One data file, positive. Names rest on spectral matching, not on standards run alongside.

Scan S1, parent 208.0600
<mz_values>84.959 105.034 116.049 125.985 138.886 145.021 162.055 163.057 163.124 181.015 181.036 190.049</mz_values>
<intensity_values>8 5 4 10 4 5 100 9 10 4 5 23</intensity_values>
<ann>"" "C7H5O+ (loss of C3H5NO3)" "C8H6N+ (loss of C2H4O4)" "" "" "" "C9H8NO2+ (loss of CH2O2)" "" "" "" "" "C10H8NO3+ (loss of H2O)"</ann>
Likely formula C10H9NO4 ([M+H]+, ion C10H10NO4+). Confidence 0.93. RT = 86 s.
Chance of each structure for C10H9NO4 [M+H]+: 2-(6-hydroxy-2-oxo-1,3-dihydroindol-3-yl)acetic acid, O=C(O)CC1C(=O)Nc2cc(O)ccc21: 0.08 | 2-(7-hydroxy-2-oxo-1,3-dihydroindol-3-yl)acetic acid, O=C(O)CC1C(=O)Nc2c(O)cccc21: 0.07 | 2-(5-hydroxy-2-oxo-1,3-dihydroindol-3-yl)acetic acid, O=C(O)CC1C(=O)Nc2ccc(O)cc21 (in silico): 0.05 | other: 0.80

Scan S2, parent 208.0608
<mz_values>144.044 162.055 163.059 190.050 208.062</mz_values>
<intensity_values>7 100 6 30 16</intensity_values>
<ann>"C9H6NO+ (loss of CH2O2 + H2O)" "C9H8NO2+ (loss of CH2O2)" "" "C10H8NO3+ (loss of H2O)" "C10H10NO4+ (precursor)"</ann>
Ion formula C10H10NO4+; adduct and structure open. Confidence 1.00. RT = 87 s

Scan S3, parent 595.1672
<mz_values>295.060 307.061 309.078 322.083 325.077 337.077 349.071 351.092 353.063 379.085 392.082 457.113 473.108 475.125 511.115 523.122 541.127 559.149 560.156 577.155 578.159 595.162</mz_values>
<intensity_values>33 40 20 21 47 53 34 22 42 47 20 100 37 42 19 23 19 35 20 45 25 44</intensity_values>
<ann>"C17H11O5+" "C18H11O5+" "" "" "C11H17O11+" "C12H17O11+" "" "" "" "C14H19O12+" "" "C23H21O10+ (loss of C4H10O5)" "" "C23H23O11+ (loss of C4H8O4)" "" "C27H23O11+ (loss of H8O4)" "" "C27H27O13+ (loss of 2 H2O)" "" "C27H29O14+ (loss of H2O)" "" "C27H31O15+ (precursor)"</ann>
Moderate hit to Vicenin 2, O=c1cc(-c2ccc(O)cc2)oc2c(C3OC(CO)C(O)C(O)C3O)c(O)c(C3OC(CO)C(O)C(O)C3O)c(O)c12; C27H30O15 as [M+H]+. The formula is firmer than the structure. Could also be 5,7-dihydroxy-3-(4-hydroxyphenyl)-6,8-bis[3,4,5-trihydroxy-6-(hydroxymethyl)oxan-2-yl]chromen-4-one (O=c1c(-c2ccc(O)cc2)coc2c(C3OC(CO)C(O)C(O)C3O)c(O)c(C3OC(CO)C(O)C(O)C3O)c(O)c12). Belongs to Phenylpropanoids and polyketides / Flavonoids. RT = 125 s

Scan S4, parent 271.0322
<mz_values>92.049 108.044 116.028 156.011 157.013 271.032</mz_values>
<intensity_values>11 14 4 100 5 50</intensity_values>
<ann>"C6H6N+ (loss of C3H5N3O2S2)" "C6H6NO+ (loss of C3H5N3OS2)" "C3H6N3S+ (loss of C6H5NO2S)" "C6H6NO2S+ (loss of C3H5N3S)" "" "C9H11N4O2S2+ (precursor)"</ann>
[M+H]+, C9H10N4O2S2, Cc1nnc(NS(=O)(=O)c2ccc(N)cc2)s1, sulfamethizole [level 2] Regioisomers cannot be ruled out by MS2. Compound class: Benzenoids > Benzene and substituted derivatives. RT = 131 s

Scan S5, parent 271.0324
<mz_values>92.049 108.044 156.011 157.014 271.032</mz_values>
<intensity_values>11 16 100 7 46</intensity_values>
<ann>"C6H6N+ (loss of C3H5N3O2S2)" "C6H6NO+ (loss of C3H5N3OS2)" "C6H6NO2S+ (loss of C3H5N3S)" "" "C9H11N4O2S2+ (precursor)"</ann>
Level 2: sulfamethizole | C9H10N4O2S2 | [M+H]+ | Cc1nnc(NS(=O)(=O)c2ccc(N)cc2)s1 Stereochemistry is not determined. (Benzenoids / Benzene and substituted derivatives). RT = 132 s

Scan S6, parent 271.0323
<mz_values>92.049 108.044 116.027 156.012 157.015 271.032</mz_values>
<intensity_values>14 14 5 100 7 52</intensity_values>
<ann>"C6H6N+ (loss of C3H5N3O2S2)" "C6H6NO+ (loss of C3H5N3OS2)" "C3H6N3S+ (loss of C6H5NO2S)" "C6H6NO2S+ (loss of C3H5N3S)" "" "C9H11N4O2S2+ (precursor)"</ann>
Neutral formula C9H10N4O2S2 ([M+H]+); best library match sulfamethizole, SMILES Cc1nnc(NS(=O)(=O)c2ccc(N)cc2)s1. Belongs to Benzenoids > Benzene and substituted derivatives. RT = 133 s

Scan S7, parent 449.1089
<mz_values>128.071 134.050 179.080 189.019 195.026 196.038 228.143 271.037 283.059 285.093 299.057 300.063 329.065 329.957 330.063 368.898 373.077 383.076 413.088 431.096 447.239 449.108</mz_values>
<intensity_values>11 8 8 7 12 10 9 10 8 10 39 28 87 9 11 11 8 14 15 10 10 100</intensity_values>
<ann>"" "" "" "" "" "" "" "" "C16H11O5+ (loss of C5H10O6)" "C20H13O2+ (loss of CH8O9)" "C16H11O6+ (loss of C5H10O5)" "" "C17H13O7+ (loss of C4H8O4)" "" "" "" "C15H17O11+ (loss of C6H4)" "C20H15O8+ (loss of CH6O3)" "C21H17O9+ (loss of 2 H2O)" "C21H19O10+ (loss of H2O)" "" "C21H21O11+ (precursor)"</ann>
Ion formula C21H21O11+; adduct and structure open. Confidence 0.99. RT = 137 s

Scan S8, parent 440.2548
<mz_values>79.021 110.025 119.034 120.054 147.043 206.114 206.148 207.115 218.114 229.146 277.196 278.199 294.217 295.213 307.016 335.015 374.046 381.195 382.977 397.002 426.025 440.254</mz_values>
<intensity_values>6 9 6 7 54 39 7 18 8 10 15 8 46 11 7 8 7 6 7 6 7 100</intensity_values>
<ann>"" "" "C4H7O4+" "" "" "C7H16N3O4+" "" "" "C8H16N3O4+" "" "C21H25+ (loss of C4H9N3O4)" "" "C16H28N3O2+ (loss of C9H6O2)" "" "" "" "" "" "" "" "" "C25H34N3O4+ (precursor)"</ann>
Likely formula C25H33N3O4 ([M+H]+, ion C25H34N3O4+). Confidence 0.96. RT = 151 s.
Chance of each structure for C25H33N3O4 [M+H]+: O=C(C=Cc1ccc(O)cc1)NCCCCNCCCNC(=O)CCc1ccc(O)cc1 (in silico): 0.17 | other: 0.83

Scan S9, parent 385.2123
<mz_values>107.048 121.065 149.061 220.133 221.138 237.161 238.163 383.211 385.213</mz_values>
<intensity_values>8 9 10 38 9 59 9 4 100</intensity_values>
<ann>"C7H7O+" "C8H9O+" "C9H9O2+" "C13H18NO2+ (loss of C9H11NO2)" "" "C13H21N2O2+ (loss of C9H8O2)" "" "" "C22H29N2O4+ (precursor)"</ann>
Ion formula C22H29N2O4+; adduct and structure open. Confidence 0.99. RT = 186 s

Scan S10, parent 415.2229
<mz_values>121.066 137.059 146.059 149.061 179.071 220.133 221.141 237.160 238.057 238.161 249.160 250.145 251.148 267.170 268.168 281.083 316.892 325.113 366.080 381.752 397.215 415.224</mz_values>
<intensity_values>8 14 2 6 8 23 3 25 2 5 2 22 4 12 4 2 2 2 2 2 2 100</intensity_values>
<ann>"C8H9O+" "C8H9O2+" "C9H8NO+" "" "C10H11O3+" "C13H18NO2+ (loss of C10H13NO3)" "" "C13H21N2O2+ (loss of C10H10O3)" "" "" "C14H21N2O2+ (loss of C9H10O3)" "C14H20NO3+ (loss of C9H11NO2)" "" "C14H23N2O3+ (loss of C9H8O2)" "C18H22NO+ (loss of C5H9NO4)" "" "" "" "" "" "C23H29N2O4+ (loss of H2O)" "C23H31N2O5+ (precursor)"</ann>
Likely formula C23H30N2O5 ([M+H]+, ion C23H31N2O5+). Likely class: Phenols. Confidence 0.95. RT = 190 s.
Chance of each structure for C23H30N2O5 [M+H]+: COc1cc(CCC(=O)NCCCCNC(=O)CCc2ccc(O)cc2)ccc1O (in silico): 0.20 | other: 0.80

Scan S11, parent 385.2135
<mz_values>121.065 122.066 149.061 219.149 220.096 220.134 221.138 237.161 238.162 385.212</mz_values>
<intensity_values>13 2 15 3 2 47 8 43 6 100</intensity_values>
<ann>"C8H9O+" "" "C9H9O2+" "C13H19N2O+ (loss of C9H10O3)" "C12H14NO3+ (loss of C10H15NO)" "C13H18NO2+ (loss of C9H11NO2)" "" "C13H21N2O2+ (loss of C9H8O2)" "" "C22H29N2O4+ (precursor)"</ann>
Ion formula C22H29N2O4+; adduct and structure open. Confidence 0.99. RT = 192 s

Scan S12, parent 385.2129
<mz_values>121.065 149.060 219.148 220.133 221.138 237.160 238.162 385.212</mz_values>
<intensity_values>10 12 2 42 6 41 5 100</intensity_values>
<ann>"C8H9O+" "C9H9O2+" "C13H19N2O+ (loss of C9H10O3)" "C13H18NO2+ (loss of C9H11NO2)" "" "C13H21N2O2+ (loss of C9H8O2)" "" "C22H29N2O4+ (precursor)"</ann>
Ion formula C22H29N2O4+; adduct and structure open. Confidence 0.99. RT = 193 s

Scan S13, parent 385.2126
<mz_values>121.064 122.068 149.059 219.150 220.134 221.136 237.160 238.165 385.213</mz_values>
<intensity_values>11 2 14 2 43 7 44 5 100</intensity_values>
<ann>"C8H9O+" "" "C9H9O2+" "C13H19N2O+ (loss of C9H10O3)" "C13H18NO2+ (loss of C9H11NO2)" "" "C13H21N2O2+ (loss of C9H8O2)" "" "C22H29N2O4+ (precursor)"</ann>
Ion formula C22H29N2O4+; adduct and structure open. Confidence 0.99. RT = 194 s

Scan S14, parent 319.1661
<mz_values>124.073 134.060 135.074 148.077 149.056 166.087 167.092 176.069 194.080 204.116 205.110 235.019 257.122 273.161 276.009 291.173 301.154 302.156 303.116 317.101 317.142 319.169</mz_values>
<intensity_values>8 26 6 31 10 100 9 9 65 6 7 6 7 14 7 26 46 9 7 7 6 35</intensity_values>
<ann>"" "C8H8NO+ (loss of C9H15NO3)" "" "C9H10NO+ (loss of C8H13NO3)" "C4H9N2O4+ (loss of C13H14)" "C9H12NO2+ (loss of C8H11NO2)" "" "C10H10NO2+ (loss of C7H13NO2)" "C10H12NO3+ (loss of C7H11NO)" "" "" "" "" "C16H21N2O2+ (loss of CH2O2)" "" "C16H23N2O3+ (loss of CO)" "C17H21N2O3+ (loss of H2O)" "" "" "" "" "C17H23N2O4+ (precursor)"</ann>
Likely formula C17H22N2O4 ([M+H]+, ion C17H23N2O4+). Confidence 0.90. RT = 199 s

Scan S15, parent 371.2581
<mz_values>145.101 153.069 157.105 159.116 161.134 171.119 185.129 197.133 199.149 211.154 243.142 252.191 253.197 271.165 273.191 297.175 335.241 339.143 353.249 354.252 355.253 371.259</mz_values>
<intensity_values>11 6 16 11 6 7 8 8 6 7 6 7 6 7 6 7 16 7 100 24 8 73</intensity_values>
<ann>"C11H13+" "" "" "C12H15+" "" "" "" "C15H17+ (loss of C9H18O3)" "C15H19+ (loss of C9H16O3)" "" "" "" "C19H25+ (loss of C5H10O3)" "" "" "" "" "" "C24H33O2+ (loss of H2O)" "" "" "C24H35O3+ (precursor)"</ann>
Ion formula C24H35O3+; adduct and structure open. Confidence 1.00. RT = 218 s

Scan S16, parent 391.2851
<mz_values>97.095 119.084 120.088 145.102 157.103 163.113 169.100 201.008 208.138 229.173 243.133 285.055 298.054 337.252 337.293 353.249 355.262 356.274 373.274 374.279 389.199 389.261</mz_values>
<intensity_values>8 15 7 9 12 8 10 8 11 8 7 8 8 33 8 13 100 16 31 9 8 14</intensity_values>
<ann>"" "" "" "C11H13+" "" "C11H15O+" "C13H13+" "" "" "" "" "" "" "C24H33O+ (loss of 3 H2O)" "" "" "C24H35O2+ (loss of 2 H2O)" "" "C24H37O3+ (loss of H2O)" "" "" ""</ann>
Ion formula C24H39O4+; adduct and structure open. Likely class: Steroids and steroid derivatives. Confidence 1.00. RT = 221 s

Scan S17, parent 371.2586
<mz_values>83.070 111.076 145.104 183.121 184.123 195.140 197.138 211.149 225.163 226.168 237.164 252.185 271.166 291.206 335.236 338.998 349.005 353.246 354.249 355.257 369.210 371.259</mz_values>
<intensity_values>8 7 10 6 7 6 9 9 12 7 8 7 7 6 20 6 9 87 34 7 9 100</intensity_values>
<ann>"" "" "" "" "" "" "" "C16H19+ (loss of C8H16O3)" "C17H21+ (loss of C7H14O3)" "" "C18H21+ (loss of C6H14O3)" "" "" "" "C24H31O+ (loss of 2 H2O)" "" "" "C24H33O2+ (loss of H2O)" "" "" "" "C24H35O3+ (precursor)"</ann>
Ion formula C24H35O3+; adduct and structure open. Confidence 0.98. RT = 231 s

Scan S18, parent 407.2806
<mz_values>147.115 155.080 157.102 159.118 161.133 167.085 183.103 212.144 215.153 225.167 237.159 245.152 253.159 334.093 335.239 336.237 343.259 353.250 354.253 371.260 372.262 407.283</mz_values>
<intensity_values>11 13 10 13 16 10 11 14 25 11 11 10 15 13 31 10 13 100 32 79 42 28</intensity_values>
<ann>"" "" "C12H13+" "" "C12H17+" "C13H11+" "C10H15O3+" "" "" "" "" "C16H21O2+ (loss of C8H18O3)" "" "" "C24H31O+ (loss of H8O4)" "" "" "C24H33O2+ (loss of 3 H2O)" "" "C24H35O3+ (loss of 2 H2O)" "" "C24H39O5+ (precursor)"</ann>
Ion formula C24H39O5+; adduct and structure open. Likely class: Steroids and steroid derivatives. Confidence 0.99. RT = 232 s

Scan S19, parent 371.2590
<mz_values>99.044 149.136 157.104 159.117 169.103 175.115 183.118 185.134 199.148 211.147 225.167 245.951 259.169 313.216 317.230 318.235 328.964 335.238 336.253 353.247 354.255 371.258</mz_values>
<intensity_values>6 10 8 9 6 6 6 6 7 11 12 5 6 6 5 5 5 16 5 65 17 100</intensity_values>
<ann>"C5H7O2+" "" "" "C12H15+" "" "" "C14H15+ (loss of C10H20O3)" "C14H17+ (loss of C10H18O3)" "C15H19+ (loss of C9H16O3)" "C16H19+ (loss of C8H16O3)" "" "" "C17H23O2+ (loss of C7H12O)" "C21H29O2+ (loss of C3H6O)" "" "" "" "C24H31O+ (loss of 2 H2O)" "" "C24H33O2+ (loss of H2O)" "" "C24H35O3+ (precursor)"</ann>
Ion formula C24H35O3+; adduct and structure open. Confidence 0.99. RT = 233 s

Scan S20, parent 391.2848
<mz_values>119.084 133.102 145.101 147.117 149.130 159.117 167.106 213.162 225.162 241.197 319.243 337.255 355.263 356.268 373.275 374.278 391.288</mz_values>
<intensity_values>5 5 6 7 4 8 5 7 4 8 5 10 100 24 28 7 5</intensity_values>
<ann>"" "C10H13+" "C11H13+" "C11H15+" "" "C12H15+" "C10H15O2+" "C16H21+ (loss of C8H18O4)" "" "C18H25+ (loss of C6H14O4)" "C24H31+ (loss of H8O4)" "C24H33O+ (loss of 3 H2O)" "C24H35O2+ (loss of 2 H2O)" "" "C24H37O3+ (loss of H2O)" "" "C24H39O4+ (precursor)"</ann>
Ion formula C24H39O4+; adduct and structure open. Likely class: Steroids and steroid derivatives. Confidence 1.00. RT = 235 s

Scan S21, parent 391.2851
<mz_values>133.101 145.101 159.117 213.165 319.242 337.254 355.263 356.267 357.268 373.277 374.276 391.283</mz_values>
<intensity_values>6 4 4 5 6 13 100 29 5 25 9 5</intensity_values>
<ann>"C10H13+" "C11H13+" "C12H15+" "C16H21+ (loss of C8H18O4)" "C24H31+ (loss of H8O4)" "C24H33O+ (loss of 3 H2O)" "C24H35O2+ (loss of 2 H2O)" "" "" "C24H37O3+ (loss of H2O)" "" "C24H39O4+ (precursor)"</ann>
Ion formula C24H39O4+; adduct and structure open. Likely class: Steroids and steroid derivatives. Confidence 1.00. RT = 236 s

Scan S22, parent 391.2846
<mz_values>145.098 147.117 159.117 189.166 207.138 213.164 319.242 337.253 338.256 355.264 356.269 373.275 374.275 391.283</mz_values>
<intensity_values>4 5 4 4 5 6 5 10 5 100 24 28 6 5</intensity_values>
<ann>"" "C11H15+" "C12H15+" "" "C13H19O2+ (loss of C11H20O2)" "C16H21+ (loss of C8H18O4)" "C24H31+ (loss of H8O4)" "C24H33O+ (loss of 3 H2O)" "" "C24H35O2+ (loss of 2 H2O)" "" "C24H37O3+ (loss of H2O)" "" "C24H39O4+ (precursor)"</ann>
Ion formula C24H39O4+; adduct and structure open. Likely class: Steroids and steroid derivatives. Confidence 1.00. RT = 237 s

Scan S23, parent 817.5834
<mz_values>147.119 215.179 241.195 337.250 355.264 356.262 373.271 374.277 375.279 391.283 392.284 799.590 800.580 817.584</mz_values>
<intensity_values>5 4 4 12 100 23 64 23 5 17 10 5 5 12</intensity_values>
<ann>"" "C16H23+" "C18H25+" "" "C24H35O2+" "" "C24H37O3+" "" "" "C24H39O4+" "" "" "" "C48H81O10+ (precursor)"</ann>
Ion formula C48H81O10+; adduct and structure open. Likely class: Steroids and steroid derivatives. Confidence 1.00. RT = 237 s.
Chance of each structure for C24H40O5 [2M+H]+: cholic acid, CC(CCC(=O)O)C1CCC2C3C(O)CC4CC(O)CCC4(C)C3CC(O)C12C: 0.30 | other: 0.70

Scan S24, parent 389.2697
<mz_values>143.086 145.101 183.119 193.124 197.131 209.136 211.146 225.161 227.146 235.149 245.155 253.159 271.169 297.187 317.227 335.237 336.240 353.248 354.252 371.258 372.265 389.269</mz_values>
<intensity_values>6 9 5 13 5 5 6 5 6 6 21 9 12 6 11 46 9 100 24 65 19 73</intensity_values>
<ann>"C11H11+" "C11H13+" "" "C12H17O2+ (loss of C12H20O2)" "C15H17+ (loss of C9H20O4)" "" "" "" "" "" "C16H21O2+ (loss of C8H16O2)" "" "C18H23O2+ (loss of C6H14O2)" "" "C24H29+ (loss of H8O4)" "C24H31O+ (loss of 3 H2O)" "" "C24H33O2+ (loss of 2 H2O)" "" "C24H35O3+ (loss of H2O)" "" "C24H37O4+ (precursor)"</ann>
Ion formula C24H37O4+; adduct and structure open. Likely class: Steroids and steroid derivatives. May be an in-source fragment. Confidence 1.00. RT = 254 s

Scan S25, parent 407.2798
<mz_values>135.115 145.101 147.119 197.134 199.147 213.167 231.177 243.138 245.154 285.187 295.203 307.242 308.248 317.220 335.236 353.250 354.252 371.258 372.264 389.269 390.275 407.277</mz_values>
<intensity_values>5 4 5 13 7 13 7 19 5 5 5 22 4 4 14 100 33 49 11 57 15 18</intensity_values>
<ann>"" "C11H13+" "" "" "C15H19+" "" "" "" "C16H21O2+ (loss of C8H18O3)" "" "" "C23H31+ (loss of CH8O5)" "" "" "C24H31O+ (loss of H8O4)" "C24H33O2+ (loss of 3 H2O)" "" "C24H35O3+ (loss of 2 H2O)" "" "C24H37O4+ (loss of H2O)" "" "C24H39O5+ (precursor)"</ann>
C24H38O5, [M+H]+: 3-alpha-7-beta-12-keto or an isomer (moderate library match). CC(CCC(=O)O)C1CCC2C3C(O)CC4CC(O)CCC4(C)C3CC(=O)C12C. Compound class: Lipids and lipid-like molecules / Steroids and steroid derivatives. RT = 255 s

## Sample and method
Organism: Homo sapiens
MS platform: impact
Material: feces
Time: day 2
Clinical group: healthy
Extract: ethanol-water (9:1)
Method: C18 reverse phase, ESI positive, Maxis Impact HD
Data set: Malawi Legume Study
Repository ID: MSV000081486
